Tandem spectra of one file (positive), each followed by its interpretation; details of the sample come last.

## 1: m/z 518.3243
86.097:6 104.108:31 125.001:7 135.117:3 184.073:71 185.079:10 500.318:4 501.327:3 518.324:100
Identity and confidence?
[M+H]+ of LPC 18:3, C26H48NO7P (rule-based lipid annotation). The chain is known only by its carbons and double bonds. Observed at 468 s.
Annotated peaks: 86.097 C5H12N+; 135.117 C10H15+; 184.073 C5H15NO4P+; 518.324 C26H49NO7P+ precursor

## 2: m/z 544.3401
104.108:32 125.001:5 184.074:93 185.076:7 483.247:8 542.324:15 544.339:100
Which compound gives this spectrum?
Level 3: LPC 20:4 | C28H50NO7P | [M+H]+. The chain is known only by its carbons and double bonds. Observed at 493 s.
Annotated peaks: 104.108 C5H14NO+; 184.074 C5H15NO4P+; 544.339 C28H51NO7P+ precursor

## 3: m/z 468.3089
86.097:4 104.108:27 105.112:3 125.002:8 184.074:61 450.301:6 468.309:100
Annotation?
[M+H]+ of LPC 14:0, C22H46NO7P (rule-based lipid annotation). Observed at 457 s.
Annotated peaks: 86.097 C5H12N+; 184.074 C5H15NO4P+; 468.309 C22H47NO7P+ precursor

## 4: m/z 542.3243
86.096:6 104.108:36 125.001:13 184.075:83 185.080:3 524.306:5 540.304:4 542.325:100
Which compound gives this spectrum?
Lipid: LPC 20:5 (C28H48NO7P, [M+H]+). Observed at 466 s.
Annotated peaks: 86.096 C5H12N+; 104.108 C5H14NO+; 184.075 C12H10NO+; 542.325 C28H49NO7P+ precursor

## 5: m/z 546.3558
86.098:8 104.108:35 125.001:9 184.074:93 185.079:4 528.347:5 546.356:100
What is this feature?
Lipid: LPC 20:3 (C28H52NO7P, [M+H]+). Observed at 505 s.
Annotated peaks: 528.347 C28H51NO6P+ loss of H2O

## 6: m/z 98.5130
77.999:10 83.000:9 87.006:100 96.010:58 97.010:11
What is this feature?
Unassigned. Observed at 422 s.

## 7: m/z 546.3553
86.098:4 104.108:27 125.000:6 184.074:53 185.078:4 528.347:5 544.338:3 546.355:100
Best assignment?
Level 3: LPC 20:3 | C28H52NO7P | [M+H]+. The chain is known only by its carbons and double bonds. Observed at 507 s.
Annotated peaks: 104.108 C5H14NO+; 125.000 C2H6O4P+; 528.347 C28H51NO6P+ loss of H2O; 546.355 C28H53NO7P+ precursor

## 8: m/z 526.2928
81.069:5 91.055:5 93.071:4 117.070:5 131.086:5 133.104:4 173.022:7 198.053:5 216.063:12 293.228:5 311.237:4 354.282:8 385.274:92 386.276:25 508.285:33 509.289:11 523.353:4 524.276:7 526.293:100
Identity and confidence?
Lipid: LPE 22:6 (C27H44NO7P, [M+H]+). The chain is known only by its carbons and double bonds. Observed at 486 s.
Annotated peaks: 81.069 C6H9+; 93.071 C7H9+; 117.070 C9H9+; 131.086 C10H11+; 198.053 C5H13NO5P+; 216.063 C5H15NO6P+; 311.237 C22H31O+; 385.274 C25H37O3+; 508.285 C27H43NO6P+ loss of H2O; 526.293 C27H45NO7P+ precursor

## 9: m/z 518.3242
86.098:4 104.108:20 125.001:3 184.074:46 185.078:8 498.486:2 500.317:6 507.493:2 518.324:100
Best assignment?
lysophosphatidylcholine; LPC 18:3; C26H48NO7P; [M+H]+. Observed at 469 s.
Annotated peaks: 125.001 C2H6O4P+; 518.324 C26H49NO7P+ precursor

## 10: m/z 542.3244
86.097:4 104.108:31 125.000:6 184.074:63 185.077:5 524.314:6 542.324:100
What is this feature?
Fragments are those of a lysophosphatidylcholine. Mass fits LPC 20:5, C28H48NO7P, as [M+H]+. Observed at 467 s.
Annotated peaks: 125.000 C2H6O4P+; 524.314 C28H47NO6P+ loss of H2O; 542.324 C28H49NO7P+ precursor

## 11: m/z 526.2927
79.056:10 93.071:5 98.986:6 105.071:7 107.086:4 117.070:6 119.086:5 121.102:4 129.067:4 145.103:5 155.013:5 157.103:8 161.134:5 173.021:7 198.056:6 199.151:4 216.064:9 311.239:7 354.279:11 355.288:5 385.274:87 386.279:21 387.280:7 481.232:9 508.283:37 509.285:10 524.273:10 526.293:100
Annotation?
Level 3: LPE 22:6 | C27H44NO7P | [M+H]+. Observed at 486 s.
Annotated peaks: 93.071 C7H9+; 105.071 C8H9+; 107.086 C8H11+; 117.070 C9H9+; 119.086 C9H11+; 173.021 C3H10O6P+; 216.064 C5H15NO6P+; 354.279 C24H36NO+; 385.274 C25H37O3+; 508.283 C27H43NO6P+ loss of H2O; 526.293 C27H45NO7P+ precursor

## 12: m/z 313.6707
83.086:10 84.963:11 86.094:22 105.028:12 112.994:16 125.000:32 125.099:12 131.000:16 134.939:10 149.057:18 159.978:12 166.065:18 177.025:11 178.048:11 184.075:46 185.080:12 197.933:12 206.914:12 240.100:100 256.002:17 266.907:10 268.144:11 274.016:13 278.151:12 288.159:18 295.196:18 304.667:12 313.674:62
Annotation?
Not annotated. Observed at 494 s.

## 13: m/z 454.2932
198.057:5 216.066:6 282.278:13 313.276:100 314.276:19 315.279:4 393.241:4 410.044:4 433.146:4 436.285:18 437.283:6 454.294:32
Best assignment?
Fragments are those of a lysophosphatidylethanolamine. Mass fits LPE 16:0, C21H44NO7P, as [M+H]+. Observed at 498 s.
Annotated peaks: 282.278 C18H36NO+; 393.241 C19H38O6P+ loss of C2H7NO; 454.294 C21H45NO7P+ precursor

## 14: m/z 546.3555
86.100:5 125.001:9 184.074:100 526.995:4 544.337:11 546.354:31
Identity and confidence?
Lipid: LPC 20:3 (C28H52NO7P, [M+H]+). Observed at 499 s.
Annotated peaks: 184.074 C5H15NO4P+; 546.354 C28H53NO7P+ precursor

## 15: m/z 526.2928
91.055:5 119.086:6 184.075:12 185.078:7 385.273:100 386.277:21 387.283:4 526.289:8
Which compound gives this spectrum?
Composition C27H45NO7P+; not identified further. Likely class: Glycerophospholipids. Observed at 481 s.
Annotated peaks: 91.055 C7H7+; 119.086 C9H11+; 184.075 C12H10NO+; 385.273 C25H37O3+; 526.289 C27H45NO7P+ precursor

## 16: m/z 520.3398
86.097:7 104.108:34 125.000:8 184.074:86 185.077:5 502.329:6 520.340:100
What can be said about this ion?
Level 3: LPC 18:2 | C26H50NO7P | [M+H]+. Observed at 491 s.
Annotated peaks: 104.108 C5H14NO+; 125.000 C2H6O4P+; 184.074 C5H15NO4P+; 502.329 C26H49NO6P+ loss of H2O; 520.340 C26H51NO7P+ precursor

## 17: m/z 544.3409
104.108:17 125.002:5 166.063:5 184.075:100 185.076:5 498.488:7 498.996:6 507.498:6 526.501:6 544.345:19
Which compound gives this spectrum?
lysophosphatidylcholine; LPC 20:4; C28H50NO7P; [M+H]+. Observed at 497 s.
Annotated peaks: 104.108 C5H14NO+; 166.063 C5H13NO3P+; 184.075 C12H10NO+; 544.345 C28H51NO7P+ precursor

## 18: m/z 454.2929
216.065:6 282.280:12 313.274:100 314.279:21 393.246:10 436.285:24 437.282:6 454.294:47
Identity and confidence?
LPE 16:0, C21H44NO7P, [M+H]+; lysophosphatidylethanolamine by its class-specific fragments. Observed at 499 s.
Annotated peaks: 282.280 C18H36NO+; 313.274 C19H37O3+; 454.294 C21H45NO7P+ precursor

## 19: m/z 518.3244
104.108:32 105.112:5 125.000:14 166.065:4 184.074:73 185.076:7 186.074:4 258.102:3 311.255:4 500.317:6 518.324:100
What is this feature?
[M+H]+ of LPC 18:3, C26H48NO7P (rule-based lipid annotation). Double-bond position and branching are not determined. Observed at 465 s.
Annotated peaks: 125.000 C2H6O4P+; 166.065 C12H8N+; 518.324 C26H49NO7P+ precursor

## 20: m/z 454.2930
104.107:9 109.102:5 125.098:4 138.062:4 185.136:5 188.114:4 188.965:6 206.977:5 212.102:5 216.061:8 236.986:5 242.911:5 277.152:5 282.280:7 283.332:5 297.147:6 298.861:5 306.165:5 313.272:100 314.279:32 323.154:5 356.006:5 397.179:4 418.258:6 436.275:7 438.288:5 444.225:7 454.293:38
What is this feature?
lysophosphatidylethanolamine; LPE 16:0; C21H44NO7P; [M+H]+. Observed at 501 s.
Annotated peaks: 109.102 C8H13+; 282.280 C18H36NO+; 297.147 C12H26O6P+; 313.272 C19H37O3+; 454.293 C21H45NO7P+ precursor

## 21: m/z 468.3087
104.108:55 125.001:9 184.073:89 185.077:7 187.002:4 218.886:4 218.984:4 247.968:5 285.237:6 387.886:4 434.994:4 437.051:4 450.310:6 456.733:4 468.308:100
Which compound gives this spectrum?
lysophosphatidylcholine; LPC 14:0; C22H46NO7P; [M+H]+. Observed at 458 s.
Annotated peaks: 104.108 C5H14NO+; 184.073 C5H15NO4P+; 468.308 C22H47NO7P+ precursor

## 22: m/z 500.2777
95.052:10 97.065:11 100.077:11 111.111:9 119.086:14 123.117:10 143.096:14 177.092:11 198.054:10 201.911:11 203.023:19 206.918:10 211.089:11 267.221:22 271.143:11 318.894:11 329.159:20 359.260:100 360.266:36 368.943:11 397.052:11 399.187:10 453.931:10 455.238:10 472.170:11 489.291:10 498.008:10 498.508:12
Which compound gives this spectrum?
[M+H]+ of LPE 20:5, C25H42NO7P (rule-based lipid annotation). Observed at 458 s.
Annotated peaks: 97.065 C6H9O+; 119.086 C9H11+; 123.117 C9H15+; 177.092 C11H13O2+; 198.054 C12H8NO2+

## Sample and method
Organism: Mus musculus
Instrument: maXis 4G
Study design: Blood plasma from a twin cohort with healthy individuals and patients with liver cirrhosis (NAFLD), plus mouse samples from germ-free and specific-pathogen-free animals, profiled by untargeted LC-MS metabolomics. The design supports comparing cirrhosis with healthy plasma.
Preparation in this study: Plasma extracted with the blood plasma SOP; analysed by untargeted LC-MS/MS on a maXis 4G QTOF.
Group: germ-free mouse
Title: Nobel twin study blood plasma
